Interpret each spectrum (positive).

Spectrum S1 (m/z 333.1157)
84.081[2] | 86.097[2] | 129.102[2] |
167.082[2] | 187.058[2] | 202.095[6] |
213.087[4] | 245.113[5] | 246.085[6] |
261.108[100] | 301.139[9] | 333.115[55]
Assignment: Not annotated. Retention 1.1 min.

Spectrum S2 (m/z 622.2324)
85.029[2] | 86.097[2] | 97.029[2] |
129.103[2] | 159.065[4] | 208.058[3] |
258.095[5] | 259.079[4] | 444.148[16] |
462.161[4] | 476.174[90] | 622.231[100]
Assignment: Ion C24H41NNaO16+, likely [M+Na]+ of C24H41NO16; structure open. Estimated probability 0.96. Retention 2.0 min.
Peak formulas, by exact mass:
  159.065 C7H11O4+
  258.095 C9H17NNaO6+
  259.079 C9H16NaO7+
  444.148 C17H27NNaO11+
  462.161 C19H28NO12+
  476.174 C18H31NNaO12+
  622.231 precursor

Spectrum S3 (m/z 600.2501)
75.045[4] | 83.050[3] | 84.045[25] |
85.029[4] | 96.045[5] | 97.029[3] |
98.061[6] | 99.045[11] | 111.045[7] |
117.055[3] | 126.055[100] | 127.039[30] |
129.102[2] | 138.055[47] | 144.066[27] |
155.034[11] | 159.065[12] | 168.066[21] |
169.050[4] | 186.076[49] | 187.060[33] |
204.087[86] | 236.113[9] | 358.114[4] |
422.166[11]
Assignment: Ion C24H42NO16+, likely [M+H]+ of C24H41NO16; structure open. Estimated probability 0.99. Retention 2.0 min.
Peak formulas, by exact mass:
  75.045 C3H7O2+
  84.045 C4H6NO+
  85.029 C4H5O2+
  96.045 C5H6NO+
  98.061 C5H8NO+
  99.045 C5H7O2+
  111.045 C6H7O2+
  126.055 C6H8NO2+
  127.039 C6H7O3+
  138.055 C7H8NO2+
  144.066 C6H10NO3+
  155.034 C7H7O4+
  159.065 C7H11O4+
  168.066 C8H10NO3+
  169.050 C8H9O4+
  186.076 C8H12NO4+
  187.060 C8H11O5+
  204.087 C8H14NO5+
  236.113 C9H18NO6+
  422.166 C17H28NO11+

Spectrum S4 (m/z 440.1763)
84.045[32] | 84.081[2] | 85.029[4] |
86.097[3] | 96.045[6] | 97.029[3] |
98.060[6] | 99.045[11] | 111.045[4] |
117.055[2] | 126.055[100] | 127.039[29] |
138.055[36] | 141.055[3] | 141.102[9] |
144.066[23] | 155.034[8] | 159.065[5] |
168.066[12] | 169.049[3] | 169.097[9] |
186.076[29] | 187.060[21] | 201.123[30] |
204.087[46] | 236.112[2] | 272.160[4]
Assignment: Ion C17H30NO12+, likely [M+H]+ of C17H29NO12; structure open. Estimated probability 0.96. Retention 2.1 min.
Peak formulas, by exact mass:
  84.045 C4H6NO+
  96.045 C5H6NO+
  98.060 C5H8NO+
  99.045 C5H7O2+
  111.045 C6H7O2+
  126.055 C6H8NO2+
  127.039 C6H7O3+
  138.055 C7H8NO2+
  144.066 C6H10NO3+
  155.034 C7H7O4+
  159.065 C7H11O4+
  168.066 C8H10NO3+
  186.076 C8H12NO4+
  187.060 C8H11O5+
  204.087 C8H14NO5+

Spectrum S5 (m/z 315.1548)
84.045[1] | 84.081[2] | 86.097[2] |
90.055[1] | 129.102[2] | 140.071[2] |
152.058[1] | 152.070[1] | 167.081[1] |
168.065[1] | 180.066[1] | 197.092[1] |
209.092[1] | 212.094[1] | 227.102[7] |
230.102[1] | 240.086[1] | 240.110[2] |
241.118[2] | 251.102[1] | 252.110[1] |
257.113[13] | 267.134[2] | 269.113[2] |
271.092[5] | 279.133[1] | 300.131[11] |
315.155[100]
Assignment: Ion C14H23N2O6+, likely [M+H]+ of C14H22N2O6; structure open. Estimated probability 0.98. Retention 0.9 min.
Peak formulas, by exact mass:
  84.045 C4H6NO+
  84.081 C5H10N+
  86.097 C5H12N+
  90.055 C3H8NO2+
  129.102 C6H13N2O+
  140.071 C7H10NO2+
  152.070 C8H10NO2+
  167.081 C8H11N2O2+
  168.065 C8H10NO3+
  180.066 C9H10NO3+
  197.092 C9H13N2O3+
  209.092 C10H13N2O3+
  227.102 C10H15N2O4+
  230.102 C10H16NO5+
  240.086 C11H14NO5+
  240.110 C11H16N2O4+•
  241.118 C11H17N2O4+
  251.102 C12H15N2O4+
  257.113 C11H17N2O5+
  267.134 C13H19N2O4+
  269.113 C12H17N2O5+
  271.092 C11H15N2O6+
  300.131 C13H20N2O6+•
  315.155 precursor

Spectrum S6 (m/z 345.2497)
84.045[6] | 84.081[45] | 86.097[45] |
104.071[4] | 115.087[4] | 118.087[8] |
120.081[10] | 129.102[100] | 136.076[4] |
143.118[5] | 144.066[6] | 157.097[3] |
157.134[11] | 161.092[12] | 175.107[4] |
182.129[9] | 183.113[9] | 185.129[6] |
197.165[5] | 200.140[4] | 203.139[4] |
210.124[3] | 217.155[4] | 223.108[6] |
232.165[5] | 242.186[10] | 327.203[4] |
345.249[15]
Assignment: Ion C16H33N4O4+, likely [M+H]+ of C16H32N4O4; structure open. Estimated probability 0.93. Retention 2.1 min.
Peak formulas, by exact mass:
  84.045 C4H6NO+
  84.081 C5H10N+
  86.097 C5H12N+
  104.071 C4H10NO2+
  118.087 C5H12NO2+
  120.081 C8H10N+
  129.102 C6H13N2O+
  136.076 C8H10NO+
  143.118 C7H15N2O+
  144.066 C6H10NO3+
  157.134 C8H17N2O+
  161.092 C6H13N2O3+
  175.107 C7H15N2O3+
  182.129 C9H16N3O+
  183.113 C9H15N2O2+
  185.129 C9H17N2O2+
  197.165 C11H21N2O+
  232.165 C10H22N3O3+
  242.186 C12H24N3O2+
  345.249 precursor

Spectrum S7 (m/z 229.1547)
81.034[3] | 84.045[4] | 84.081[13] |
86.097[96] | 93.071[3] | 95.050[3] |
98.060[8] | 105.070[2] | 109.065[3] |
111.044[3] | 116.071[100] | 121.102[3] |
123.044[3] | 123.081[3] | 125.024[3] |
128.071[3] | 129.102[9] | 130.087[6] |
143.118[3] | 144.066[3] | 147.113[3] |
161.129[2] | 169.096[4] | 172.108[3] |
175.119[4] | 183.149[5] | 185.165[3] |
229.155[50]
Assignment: Ion C11H21N2O3+, likely [M+H]+ of C11H20N2O3; structure open. Class: Carboxylic acids and derivatives. Estimated probability 0.95. Retention 1.9 min.
Candidates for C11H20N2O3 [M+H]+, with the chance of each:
  H-Ile-Pro-OH, CCC(C)C(N)C(=O)N1CCCC1C(=O)O 0.18
  Leucylproline, CC(C)CC(N)C(=O)N1CCCC1C(=O)O 0.14
  other 0.68
Peak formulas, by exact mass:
  84.045 C4H6NO+
  84.081 C5H10N+
  86.097 C5H12N+
  98.060 C5H8NO+
  116.071 C5H10NO2+
  129.102 C6H13N2O+
  130.087 C6H12NO2+
  183.149 C10H19N2O+
  229.155 precursor

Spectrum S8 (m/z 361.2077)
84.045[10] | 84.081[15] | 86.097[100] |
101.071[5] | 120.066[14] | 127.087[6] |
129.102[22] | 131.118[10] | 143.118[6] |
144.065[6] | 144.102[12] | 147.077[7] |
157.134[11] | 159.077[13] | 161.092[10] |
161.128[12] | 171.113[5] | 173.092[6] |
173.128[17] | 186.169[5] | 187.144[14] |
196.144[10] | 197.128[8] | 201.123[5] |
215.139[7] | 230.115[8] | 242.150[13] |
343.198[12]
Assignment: Ion C15H29N4O6+, likely [M+H]+ of C15H28N4O6; structure open. Estimated probability 0.95. Retention 1.7 min.
Peak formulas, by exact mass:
  84.045 C4H6NO+
  84.081 C5H10N+
  86.097 C5H12N+
  101.071 C4H9N2O+
  120.066 C4H10NO3+
  127.087 C6H11N2O+
  129.102 C6H13N2O+
  131.118 C6H15N2O+
  143.118 C7H15N2O+
  144.065 C6H10NO3+
  144.102 C7H14NO2+
  147.077 C5H11N2O3+
  157.134 C8H17N2O+
  159.077 C6H11N2O3+
  161.092 C6H13N2O3+
  161.128 C7H17N2O2+
  171.113 C8H15N2O2+
  173.092 C7H13N2O3+
  173.128 C8H17N2O2+
  187.144 C9H19N2O2+
  196.144 C10H18N3O+
  197.128 C10H17N2O2+
  201.123 C9H17N2O3+
  215.139 C10H19N2O3+
  242.150 C11H20N3O3+
  343.198 C15H27N4O5+

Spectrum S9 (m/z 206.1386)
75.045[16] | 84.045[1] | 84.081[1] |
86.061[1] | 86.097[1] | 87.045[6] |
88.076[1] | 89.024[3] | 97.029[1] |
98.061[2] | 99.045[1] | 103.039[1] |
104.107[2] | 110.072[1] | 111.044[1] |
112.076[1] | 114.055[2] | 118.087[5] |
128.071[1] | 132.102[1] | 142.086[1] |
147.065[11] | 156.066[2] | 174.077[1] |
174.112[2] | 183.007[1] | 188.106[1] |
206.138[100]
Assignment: Ion formula C9H20NO4+; adduct and structure open. Estimated probability 0.98. Retention 1.0 min.
Peak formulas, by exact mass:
  75.045 C3H7O2+
  84.045 C4H6NO+
  84.081 C5H10N+
  86.097 C5H12N+
  87.045 C4H7O2+
  88.076 C4H10NO+
  89.024 C3H5O3+
  97.029 C5H5O2+
  98.061 C5H8NO+
  99.045 C5H7O2+
  103.039 C4H7O3+
  104.107 C5H14NO+
  112.076 C6H10NO+
  118.087 C5H12NO2+
  142.086 C7H12NO2+
  147.065 C6H11O4+
  174.112 C8H16NO3+
  206.138 precursor

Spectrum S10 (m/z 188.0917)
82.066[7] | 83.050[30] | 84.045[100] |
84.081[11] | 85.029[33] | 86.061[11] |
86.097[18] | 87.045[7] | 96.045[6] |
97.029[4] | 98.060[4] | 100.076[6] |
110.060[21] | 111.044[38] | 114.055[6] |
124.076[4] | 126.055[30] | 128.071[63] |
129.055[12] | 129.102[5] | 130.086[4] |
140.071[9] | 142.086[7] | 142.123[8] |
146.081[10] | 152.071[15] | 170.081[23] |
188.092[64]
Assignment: Ion formula C8H14NO4+; adduct and structure open. Estimated probability 1.00. Retention 1.0 min.
Peak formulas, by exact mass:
  82.066 C5H8N+
  83.050 C5H7O+
  84.045 C4H6NO+
  84.081 C5H10N+
  85.029 C4H5O2+
  86.061 C4H8NO+
  86.097 C5H12N+
  87.045 C4H7O2+
  96.045 C5H6NO+
  97.029 C5H5O2+
  98.060 C5H8NO+
  100.076 C5H10NO+
  110.060 C6H8NO+
  111.044 C6H7O2+
  114.055 C5H8NO2+
  124.076 C7H10NO+
  126.055 C6H8NO2+
  128.071 C6H10NO2+
  129.055 C6H9O3+
  130.086 C6H12NO2+
  140.071 C7H10NO2+
  142.086 C7H12NO2+
  146.081 C6H12NO3+
  152.071 C8H10NO2+
  170.081 C8H12NO3+
  188.092 precursor

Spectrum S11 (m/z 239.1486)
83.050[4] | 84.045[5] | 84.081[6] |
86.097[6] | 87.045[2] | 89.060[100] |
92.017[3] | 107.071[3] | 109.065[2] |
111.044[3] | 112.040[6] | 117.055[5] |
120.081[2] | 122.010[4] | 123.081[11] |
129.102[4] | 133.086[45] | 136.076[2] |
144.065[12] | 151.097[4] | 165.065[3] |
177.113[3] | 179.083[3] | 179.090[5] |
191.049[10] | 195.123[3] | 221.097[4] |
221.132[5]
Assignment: Ion C10H23O6+, likely [M+H]+ of C10H22O6; structure open. Estimated probability 0.94. Retention 1.5 min.
Candidates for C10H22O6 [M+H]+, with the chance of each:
  pentaethylene glycol, OCCOCCOCCOCCOCCO 0.43
  other 0.57
Peak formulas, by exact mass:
  89.060 C4H9O2+
  117.055 C5H9O3+
  123.081 C8H11O+

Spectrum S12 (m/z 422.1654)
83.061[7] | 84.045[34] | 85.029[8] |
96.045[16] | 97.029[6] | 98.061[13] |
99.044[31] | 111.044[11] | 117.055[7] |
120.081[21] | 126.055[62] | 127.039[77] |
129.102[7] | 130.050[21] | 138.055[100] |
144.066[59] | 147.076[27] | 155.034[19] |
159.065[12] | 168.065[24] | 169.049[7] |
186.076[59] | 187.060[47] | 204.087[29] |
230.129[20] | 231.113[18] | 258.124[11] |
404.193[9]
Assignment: Ion formula C17H28NO11+; adduct and structure open. Estimated probability 1.00. Retention 1.7 min.
Peak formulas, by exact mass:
  84.045 C4H6NO+
  85.029 C4H5O2+
  96.045 C5H6NO+
  97.029 C5H5O2+
  98.061 C5H8NO+
  99.044 C5H7O2+
  111.044 C6H7O2+
  117.055 C5H9O3+
  120.081 C8H10N+
  126.055 C6H8NO2+
  127.039 C6H7O3+
  130.050 C5H8NO3+
  138.055 C7H8NO2+
  144.066 C6H10NO3+
  155.034 C7H7O4+
  159.065 C7H11O4+
  168.065 C8H10NO3+
  169.049 C8H9O4+
  186.076 C8H12NO4+
  187.060 C8H11O5+
  204.087 C8H14NO5+

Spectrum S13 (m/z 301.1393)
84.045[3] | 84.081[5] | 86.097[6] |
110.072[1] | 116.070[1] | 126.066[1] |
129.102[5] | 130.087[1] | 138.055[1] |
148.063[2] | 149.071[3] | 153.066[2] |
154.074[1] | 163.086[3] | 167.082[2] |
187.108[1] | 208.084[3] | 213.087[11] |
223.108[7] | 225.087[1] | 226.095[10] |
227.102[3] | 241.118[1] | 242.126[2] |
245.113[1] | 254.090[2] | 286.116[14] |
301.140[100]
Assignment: Ion C13H21N2O6+, likely [M+H]+ of C13H20N2O6; structure open. Estimated probability 0.94. Retention 1.6 min.
Peak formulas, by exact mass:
  84.045 C4H6NO+
  84.081 C5H10N+
  86.097 C5H12N+
  116.070 C5H10NO2+
  129.102 C6H13N2O+
  130.087 C6H12NO2+
  138.055 C7H8NO2+
  148.063 C8H8N2O+•
  149.071 C8H9N2O+
  153.066 C7H9N2O2+
  163.086 C9H11N2O+
  167.082 C8H11N2O2+
  187.108 C8H15N2O3+
  208.084 C10H12N2O3+•
  213.087 C9H13N2O4+
  223.108 C11H15N2O3+
  225.087 C10H13N2O4+
  226.095 C10H14N2O4+•
  227.102 C10H15N2O4+
  241.118 C11H17N2O4+
  242.126 C11H18N2O4+•
  245.113 C10H17N2O5+
  254.090 C11H14N2O5+•
  286.116 C12H18N2O6+•
  301.140 precursor

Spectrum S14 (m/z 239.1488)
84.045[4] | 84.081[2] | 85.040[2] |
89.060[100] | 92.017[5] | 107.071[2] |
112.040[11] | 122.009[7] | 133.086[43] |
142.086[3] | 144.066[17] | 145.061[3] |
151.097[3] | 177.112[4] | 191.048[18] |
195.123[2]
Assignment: Ion C10H23O6+, likely [M+H]+ of C10H22O6; structure open. Estimated probability 0.97. Retention 1.9 min.
Candidates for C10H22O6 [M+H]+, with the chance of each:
  pentaethylene glycol, OCCOCCOCCOCCOCCO 0.43
  other 0.57
Peak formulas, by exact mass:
  89.060 C4H9O2+
  177.112 C8H17O4+

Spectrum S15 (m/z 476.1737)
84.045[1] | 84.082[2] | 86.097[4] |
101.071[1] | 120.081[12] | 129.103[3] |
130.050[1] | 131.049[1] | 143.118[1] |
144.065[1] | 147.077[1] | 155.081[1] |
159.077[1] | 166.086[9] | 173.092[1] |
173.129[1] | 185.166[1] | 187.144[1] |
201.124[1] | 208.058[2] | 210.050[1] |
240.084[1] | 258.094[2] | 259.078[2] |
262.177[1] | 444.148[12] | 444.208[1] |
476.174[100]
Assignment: Ion C18H31NNaO12+, likely [M+Na]+ of C18H31NO12; structure open. Class: Organooxygen compounds. Another ion of the same compound would help confirm this. Estimated probability 0.92. Retention 1.5 min.
Peak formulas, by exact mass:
  84.045 C4H6NO+
  84.082 C5H10N+
  86.097 C5H12N+
  120.081 C8H10N+
  130.050 C5H8NO3+
  131.049 C9H7O+
  144.065 C6H10NO3+
  166.086 C9H12NO2+
  208.058 C8H11NNaO4+
  240.084 C9H15NNaO5+
  259.078 C9H16NaO7+
  262.177 C14H25NNaO2+
  444.148 C17H27NNaO11+
  476.174 precursor

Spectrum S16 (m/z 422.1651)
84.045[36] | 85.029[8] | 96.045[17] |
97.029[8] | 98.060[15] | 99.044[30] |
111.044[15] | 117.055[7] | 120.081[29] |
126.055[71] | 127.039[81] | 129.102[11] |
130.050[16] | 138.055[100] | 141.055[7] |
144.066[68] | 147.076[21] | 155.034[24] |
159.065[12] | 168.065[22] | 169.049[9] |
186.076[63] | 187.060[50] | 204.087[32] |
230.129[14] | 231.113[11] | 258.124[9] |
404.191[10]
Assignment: Ion formula C17H28NO11+; adduct and structure open. Estimated probability 1.00. Retention 1.3 min.
Peak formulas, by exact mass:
  84.045 C4H6NO+
  85.029 C4H5O2+
  96.045 C5H6NO+
  97.029 C5H5O2+
  98.060 C5H8NO+
  99.044 C5H7O2+
  111.044 C6H7O2+
  117.055 C5H9O3+
  120.081 C8H10N+
  126.055 C6H8NO2+
  127.039 C6H7O3+
  130.050 C5H8NO3+
  138.055 C7H8NO2+
  141.055 C7H9O3+
  144.066 C6H10NO3+
  155.034 C7H7O4+
  159.065 C7H11O4+
  168.065 C8H10NO3+
  169.049 C8H9O4+
  186.076 C8H12NO4+
  187.060 C8H11O5+
  204.087 C8H14NO5+

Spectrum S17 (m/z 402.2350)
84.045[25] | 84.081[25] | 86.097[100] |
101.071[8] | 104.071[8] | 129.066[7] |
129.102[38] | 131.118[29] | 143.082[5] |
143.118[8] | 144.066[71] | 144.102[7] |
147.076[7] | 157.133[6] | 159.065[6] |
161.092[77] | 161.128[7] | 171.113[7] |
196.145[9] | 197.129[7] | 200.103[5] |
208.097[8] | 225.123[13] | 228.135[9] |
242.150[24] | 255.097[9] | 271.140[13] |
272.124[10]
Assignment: Ion C17H32N5O6+, likely [M+H]+ of C17H31N5O6; structure open. Estimated probability 0.98. Retention 1.9 min.
Peak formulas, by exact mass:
  84.045 C4H6NO+
  84.081 C5H10N+
  86.097 C5H12N+
  101.071 C4H9N2O+
  104.071 C4H10NO2+
  129.066 C5H9N2O2+
  129.102 C6H13N2O+
  131.118 C6H15N2O+
  143.082 C6H11N2O2+
  143.118 C7H15N2O+
  144.066 C6H10NO3+
  144.102 C7H14NO2+
  147.076 C5H11N2O3+
  157.133 C8H17N2O+
  159.065 C7H11O4+
  161.092 C6H13N2O3+
  161.128 C7H17N2O2+
  171.113 C8H15N2O2+
  196.145 C10H18N3O+
  197.129 C10H17N2O2+
  200.103 C8H14N3O3+
  208.097 C11H14NO3+
  225.123 C11H17N2O3+
  228.135 C10H18N3O3+
  242.150 C11H20N3O3+
  255.097 C11H15N2O5+
  271.140 C11H19N4O4+
  272.124 C11H18N3O5+

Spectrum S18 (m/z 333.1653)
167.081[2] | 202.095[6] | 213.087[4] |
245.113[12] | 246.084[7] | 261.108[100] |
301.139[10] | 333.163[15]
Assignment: Ion formula C14H25N2O7+; adduct and structure open. Another ion of the same compound would help confirm this. Estimated probability 0.95. Retention 0.9 min.
Peak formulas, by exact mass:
  213.087 C9H13N2O4+
  245.113 C10H17N2O5+
  261.108 C10H17N2O6+
  301.139 C13H21N2O6+
  333.163 precursor

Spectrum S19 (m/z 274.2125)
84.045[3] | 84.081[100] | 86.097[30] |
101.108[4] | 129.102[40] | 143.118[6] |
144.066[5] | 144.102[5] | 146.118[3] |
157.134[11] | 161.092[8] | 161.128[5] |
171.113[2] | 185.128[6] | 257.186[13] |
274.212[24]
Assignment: Ion C13H28N3O3+, likely [M+H]+ of C13H27N3O3; structure open. Estimated probability 0.94. Retention 2.1 min.
Peak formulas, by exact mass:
  84.081 C5H10N+
  86.097 C5H12N+
  129.102 C6H13N2O+
  143.118 C7H15N2O+
  144.066 C6H10NO3+
  144.102 C7H14NO2+
  157.134 C8H17N2O+
  161.092 C6H13N2O3+
  161.128 C7H17N2O2+
  185.128 C9H17N2O2+
  257.186 C13H25N2O3+
  274.212 precursor

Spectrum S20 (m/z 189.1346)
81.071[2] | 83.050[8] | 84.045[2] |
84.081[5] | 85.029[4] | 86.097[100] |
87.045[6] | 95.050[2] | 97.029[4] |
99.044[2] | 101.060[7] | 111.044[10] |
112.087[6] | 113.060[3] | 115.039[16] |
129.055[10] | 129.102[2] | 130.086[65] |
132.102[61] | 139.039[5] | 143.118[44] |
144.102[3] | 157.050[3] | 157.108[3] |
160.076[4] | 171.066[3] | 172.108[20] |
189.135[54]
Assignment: Ion formula C7H17N4O2+; adduct and structure open. Estimated probability 0.99. Retention 1.8 min.
Peak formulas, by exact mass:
  83.050 C5H7O+
  84.081 C5H10N+
  85.029 C4H5O2+
  86.097 C5H12N+
  87.045 C4H7O2+
  101.060 C5H9O2+
  112.087 C5H10N3+
  130.086 C6H12NO2+
  132.102 C6H14NO2+
  172.108 C7H14N3O2+
  189.135 precursor

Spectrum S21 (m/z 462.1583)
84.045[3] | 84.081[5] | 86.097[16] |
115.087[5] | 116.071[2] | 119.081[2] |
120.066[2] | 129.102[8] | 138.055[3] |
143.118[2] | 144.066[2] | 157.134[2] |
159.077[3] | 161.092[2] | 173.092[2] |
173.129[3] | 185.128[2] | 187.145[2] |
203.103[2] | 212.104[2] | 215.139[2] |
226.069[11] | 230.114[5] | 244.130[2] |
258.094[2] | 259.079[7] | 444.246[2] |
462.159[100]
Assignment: Ion C17H29NNaO12+, likely [M+Na]+ of C17H29NO12; structure open. Another ion of the same compound would help confirm this. Estimated probability 0.90. Retention 2.1 min.
Peak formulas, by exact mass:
  84.045 C4H6NO+
  84.081 C5H10N+
  86.097 C5H12N+
  116.071 C5H10NO2+
  120.066 C4H10NO3+
  138.055 C7H8NO2+
  144.066 C6H10NO3+
  226.069 C8H13NNaO5+
  244.130 C13H19NNaO2+
  259.079 C9H16NaO7+
  462.159 precursor

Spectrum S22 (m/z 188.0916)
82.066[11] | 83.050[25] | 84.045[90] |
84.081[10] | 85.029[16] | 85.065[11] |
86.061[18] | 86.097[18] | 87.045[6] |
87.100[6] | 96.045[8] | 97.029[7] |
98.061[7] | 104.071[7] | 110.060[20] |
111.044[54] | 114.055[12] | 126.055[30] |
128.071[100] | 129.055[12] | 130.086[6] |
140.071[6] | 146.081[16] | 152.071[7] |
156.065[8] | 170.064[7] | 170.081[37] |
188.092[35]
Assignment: Ion formula C8H14NO4+; adduct and structure open. Estimated probability 1.00. Retention 1.3 min.
Peak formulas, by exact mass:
  82.066 C5H8N+
  83.050 C5H7O+
  84.045 C4H6NO+
  84.081 C5H10N+
  85.029 C4H5O2+
  85.065 C5H9O+
  86.061 C4H8NO+
  86.097 C5H12N+
  87.045 C4H7O2+
  96.045 C5H6NO+
  97.029 C5H5O2+
  98.061 C5H8NO+
  104.071 C4H10NO2+
  110.060 C6H8NO+
  111.044 C6H7O2+
  114.055 C5H8NO2+
  126.055 C6H8NO2+
  128.071 C6H10NO2+
  129.055 C6H9O3+
  130.086 C6H12NO2+
  140.071 C7H10NO2+
  146.081 C6H12NO3+
  152.071 C8H10NO2+
  156.065 C7H10NO3+
  170.081 C8H12NO3+
  188.092 precursor

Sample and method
Source given for the study: environmental samples
Acquired on: Q Exactive
Material: seawater dissolved organic matter
Method: IODA acquisition, positive mode
Project: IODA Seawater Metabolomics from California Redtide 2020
Keywords: DOM, Redtide, California, IODA, DDA, LC-MS/MS
Repository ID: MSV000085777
